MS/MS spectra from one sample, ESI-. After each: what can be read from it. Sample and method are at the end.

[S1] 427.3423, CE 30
59.0139	100 "C2H3O2-",
75.0087	68 "C2H3O3-",
121.0295	81 "C7H5O2-",
351.3257	42 "C23H43O2- (loss of C2H4O3)"
Best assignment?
Composition C25H47O5-; not identified further. This ion alone may not settle the call. Retention time: 374 s.

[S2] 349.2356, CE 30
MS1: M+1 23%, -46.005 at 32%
59.0139	15 "C2H3O2-",
61.9881	5,
144.1614	5,
246.1461	4,
249.9888	4,
267.2327	100 "C17H31O2- (loss of C2H3NaO2)",
349.2362	15 "C19H34NaO4- precursor"
Identity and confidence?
Composition C19H34NaO4-; not identified further. This ion alone may not settle the call. Retention time: 275 s.

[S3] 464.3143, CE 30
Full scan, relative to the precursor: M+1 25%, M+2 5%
59.0140	2 "C2H3O2-",
61.9882	2,
78.9590	7 "O3P-",
140.0118	15 "C2H7NO4P-",
196.0380	31 "C5H11NO5P-",
267.2696	12 "C18H35O-",
403.2604	4,
464.3146	100 "C23H47NO6P- precursor"
Which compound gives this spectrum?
Composition C23H47NO6P-; not identified further. Retention time: 267 s.

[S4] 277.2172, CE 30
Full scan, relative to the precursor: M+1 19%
59.0138	3 "C2H3O2-",
83.0502	1 "C5H7O-",
205.1955	1 "C15H25- (loss of C3H4O2)",
233.2269	2 "C17H29- (loss of CO2)",
259.2058	1 "C18H27O- (loss of H2O)",
275.2010	1,
277.2172	100 "C18H29O2- precursor"
What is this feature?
Composition C18H29O2-; not identified further. Retention time: 228 s.

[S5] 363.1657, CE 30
59.0138	100 "C2H3O2-",
97.0664	24 "C6H9O-",
113.0609	53 "C6H9O2-",
143.0704	23 "C7H11O3-",
214.2168	24,
290.1313	25,
326.6698	24
Annotation?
Composition C16H27O9-; not identified further. Retention time: 395 s.

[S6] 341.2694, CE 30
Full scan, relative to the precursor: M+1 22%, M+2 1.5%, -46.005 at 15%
59.0138	100 "C2H3O2-",
73.0293	2,
87.0087	5 "C3H3O3-",
112.9856	3,
113.0605	3,
259.1181	3,
281.2486	98 "C18H33O2- (loss of C2H4O2)",
299.2591	49 "C18H35O3- (loss of C2H2O)",
323.2628	5,
341.2698	29 "C20H37O4- precursor"
Identity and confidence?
Composition C20H37O4-; not identified further. Retention time: 231 s.

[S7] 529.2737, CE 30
59.0139	54 "C2H3O2-",
61.9884	29,
141.0166	42,
283.2642	100,
311.8487	23,
365.2666	50
Annotation?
Precursor ion composition C27H35F2N6O3-; no structure assigned. Retention time: 379 s.

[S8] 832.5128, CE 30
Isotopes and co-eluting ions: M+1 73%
249.1852	100 "C16H25O2-",
257.2281	16 "C19H29-",
275.2033	20,
301.2175	94 "C20H29O2-",
373.8833	14,
521.5631	14,
758.4860	22
Identity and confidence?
C46H75NO10P-; most likely C44H72NO8P as [M+CH3COO]-. No structure assigned. Class: Glycerophospholipids. Retention time: 344 s.

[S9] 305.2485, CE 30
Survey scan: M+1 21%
59.0138	3 "C2H3O2-",
85.9398	1,
141.0171	1,
261.2585	1 "C19H33- (loss of CO2)",
305.2486	100 "C20H33O2- precursor"
What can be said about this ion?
Composition C20H33O2-; not identified further. Possibly formed in the source. Retention time: 267 s.

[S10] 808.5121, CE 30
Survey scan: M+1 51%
225.1862	44 "C14H25O2-",
301.2177	100 "C20H29O2-",
629.6964	12,
647.7643	12,
653.7507	12,
734.4879	13 "C42H71O8P-•"
What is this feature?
Composition C44H75NO10P-; not identified further. Retention time: 371 s.

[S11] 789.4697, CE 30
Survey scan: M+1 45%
152.9962	16 "C3H6O5P-",
171.0060	7 "C3H8O6P-",
257.2284	15 "C19H29-",
277.2169	100 "C18H29O2-",
277.2516	7,
301.2170	75 "C20H29O2-",
302.2192	9,
303.2370	5,
505.2518	7,
789.4672	35 "C44H70O10P- precursor"
Best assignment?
PG 18:3_20:5, C44H71O10P, [M-H]-; phosphatidylglycerol (or its isomer BMP) by its class-specific fragments. Double-bond positions are not determined. Retention time: 355 s.

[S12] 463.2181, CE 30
59.0139	100 "C2H3O2-",
61.9886	48,
97.0661	53 "C6H9O-",
113.0610	57 "C6H9O2-",
201.9717	35,
421.9589	37
Best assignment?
Composition C21H35O11-; not identified further. This ion alone may not settle the call. Retention time: 295 s.

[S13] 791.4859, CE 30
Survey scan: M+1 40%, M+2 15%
152.9961	12 "C3H6O5P-",
171.0072	8 "C3H8O6P-",
227.0333	4 "C6H12O7P-",
257.2287	15,
279.2329	67 "C18H31O2-",
301.2171	100 "C20H29O2-",
302.2226	6,
489.2635	5 "C24H42O8P-",
507.2733	10 "C24H44O9P-",
791.4907	37 "C44H72O10P- precursor"
Annotation?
[M-H]- of PG 18:2_20:5, C44H73O10P (rule-based lipid annotation). Chain lengths come from the fragments; sn-positions and double-bond positions are open. Retention time: 401 s.

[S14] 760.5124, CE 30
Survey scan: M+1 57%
225.1874	41,
253.2176	100 "C16H29O2-",
269.2489	30 "C17H33O2-",
291.9631	10,
293.2117	66 "C18H29O3-",
311.2231	24 "C18H31O4-",
686.4747	19 "C37H69NO8P- (loss of C3H6O2)"
Best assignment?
PC 14:1_16:1, C38H72NO8P, [M+CH3COO]-; phosphatidylcholine by its class-specific fragments. Retention time: 425 s.

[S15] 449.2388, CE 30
57.0348	36 "C3H5O-",
59.0140	100 "C2H3O2-",
61.9885	66,
99.0456	34 "C5H7O2-",
103.1196	30,
113.0614	43 "C6H9O2-",
121.9334	35
Annotation?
Composition C21H37O10-; not identified further. This ion alone may not settle the call. Retention time: 376 s.

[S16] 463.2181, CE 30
59.0137	100 "C2H3O2-",
161.9224	8,
255.2330	18 "C16H31O2-",
381.3367	21
What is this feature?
Composition C21H35O11-; not identified further. This ion alone may not settle the call. Retention time: 239 s.

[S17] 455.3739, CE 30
59.0139	68 "C2H3O2-",
61.9883	27,
87.0085	27 "C3H3O3-",
111.0816	24 "C7H11O-",
395.3616	25,
421.3719	44,
437.3639	100 "C27H49O4- (loss of H2O)"
Which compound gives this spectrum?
Composition C27H51O5-; not identified further. Retention time: 218 s.

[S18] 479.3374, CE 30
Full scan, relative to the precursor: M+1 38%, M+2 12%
59.0136	5 "C2H3O2-",
61.9882	7,
82.9480	4,
121.0294	100 "C7H5O2-",
221.7575	4
What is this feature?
Composition C28H47O6-; not identified further. Retention time: 323 s.

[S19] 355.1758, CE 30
59.0139	100 "C2H3O2-",
60.9430	35,
84.9935	40 "C3HO3-",
87.0087	35 "C3H3O3-",
111.8612	33,
202.8613	33,
285.0385	37
What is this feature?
Composition C18H27O7-; not identified further. This ion alone may not settle the call. Retention time: 346 s.

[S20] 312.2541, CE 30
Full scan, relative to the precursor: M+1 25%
59.0140	32 "C2H3O2-",
86.0246	41 "C3H4NO2-",
103.1358	8,
193.0897	9,
282.2435	100 "C17H32NO2- (loss of CH2O)"
Which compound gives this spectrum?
Composition C18H34NO3-; not identified further. Retention time: 216 s.

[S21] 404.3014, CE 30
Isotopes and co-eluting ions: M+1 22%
50.9835	4,
59.0138	100 "C2H3O2-",
82.9941	3,
86.0245	22 "C3H4NO2-",
110.8921	4,
130.1123	5,
241.9683	4,
268.2639	6 "C17H34NO-",
282.2433	69 "C17H32NO2-",
312.2544	23 "C18H34NO3- (loss of C3H8O3)"
Identity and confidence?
Composition C21H42NO6-; not identified further. This ion alone may not settle the call. Retention time: 216 s.

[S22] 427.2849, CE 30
59.0137	100 "C2H3O2-",
108.9344	44,
227.2379	50 "C15H31O-",
299.7027	45,
383.2963	96 "C26H39O2- (loss of CO2)"
Annotation?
Composition C27H39O4-; not identified further. Retention time: 268 s.

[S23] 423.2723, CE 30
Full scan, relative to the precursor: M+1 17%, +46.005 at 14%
59.0138	100 "C2H3O2-",
281.2492	70 "C18H33O2-",
299.2597	46 "C18H35O3-",
341.2686	44,
379.3586	20,
423.2770	36 "C22H40NaO6- precursor"
Which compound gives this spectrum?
Composition C22H40NaO6-; not identified further. This ion alone may not settle the call. Retention time: 227 s.

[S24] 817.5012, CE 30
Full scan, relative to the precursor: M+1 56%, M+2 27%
101.1249	6,
152.9963	13 "C3H6O5P-",
170.9599	7,
171.0062	6 "C3H8O6P-",
257.2278	11 "C19H29-",
301.2182	46 "C20H29O2-",
303.2336	28 "C20H31O2-",
305.2489	100 "C20H33O2-",
306.2522	8,
817.4998	31 "C46H74O10P- precursor"
What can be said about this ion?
Lipid: PG 40:8 (C46H75O10P, [M-H]-). Sum composition; the individual chains are not resolved. Retention time: 419 s.

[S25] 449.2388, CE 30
57.0345	35 "C3H5O-",
59.0139	100 "C2H3O2-",
61.9884	43,
87.0091	26 "C3H3O3-",
97.0663	24 "C6H9O-",
113.0607	26 "C6H9O2-",
114.9361	22,
357.3036	23
Identity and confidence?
Composition C21H37O10-; not identified further. This ion alone may not settle the call. Retention time: 293 s.

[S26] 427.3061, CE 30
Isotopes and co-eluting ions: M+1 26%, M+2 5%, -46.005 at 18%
59.0140	30 "C2H3O2-",
113.0607	18 "C6H9O2-",
131.0712	21 "C6H11O3-",
149.1566	10,
193.7766	9,
199.1703	100 "C12H23O2-",
204.8138	10,
367.6855	9
What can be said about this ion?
Ion formula probably C24H43O6-. Retention time: 233 s.

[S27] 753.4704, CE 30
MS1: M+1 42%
131.8540	8,
152.9960	18 "C3H6O5P-",
158.9761	8,
241.2176	63 "C15H29O2-",
257.2286	14,
267.2345	12,
275.2030	26,
301.2174	100 "C20H29O2-",
385.0691	7 "C16H18O9P-",
753.4670	48 "C41H70O10P- precursor"
Which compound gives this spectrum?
Head-group and chain ions give phosphatidylglycerol (or its isomer BMP): PG 15:0_20:5, C41H71O10P, [M-H]-. Retention time: 402 s.

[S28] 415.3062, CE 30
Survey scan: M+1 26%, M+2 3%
59.0138	100 "C2H3O2-",
87.0095	4 "C3H3O3-",
141.0853	3,
143.0721	3,
252.2489	3,
395.8849	3
Annotation?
Composition C23H43O6-; not identified further. Retention time: 261 s.

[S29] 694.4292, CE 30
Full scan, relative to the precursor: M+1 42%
109.0660	100 "C7H9O-",
153.0553	85 "C8H9O3-",
224.8960	21,
258.0461	23,
283.2644	76 "C18H35O2-",
288.0511	22 "C14H10NO6-",
365.7038	23,
480.3160	22,
634.3784	25,
694.4233	49 "C34H65NO11P- precursor"
Which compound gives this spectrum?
Best formula C34H66NO11P as [M-H]-; not identified further. Retention time: 276 s.

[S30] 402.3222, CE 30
59.0139	95 "C2H3O2-",
60.9137	16,
70.0296	17 "C3H4NO-",
97.0656	18 "C6H9O-",
342.3020	100 "C20H40NO3- (loss of C2H4O2)"
Identity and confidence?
Composition C22H44NO5-; not identified further. Retention time: 245 s.

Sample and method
Organism: Caenorhabditis elegans
Acquired on: Thermo Orbitrap ID-X Tribrid
Sample metadata: time: day 1 adult; method: negative mode lipidomics, C18; genotype: osm-8(dr170) mutant; medium: NGM plates with OP50, 51 mM NaCl; material: whole worms (day 1 adults); chromatography: Reversed phase; Thermo Accucore Vanquish C18+ UHPLC (100 x 2.1mm, 1.5um)
Dataset: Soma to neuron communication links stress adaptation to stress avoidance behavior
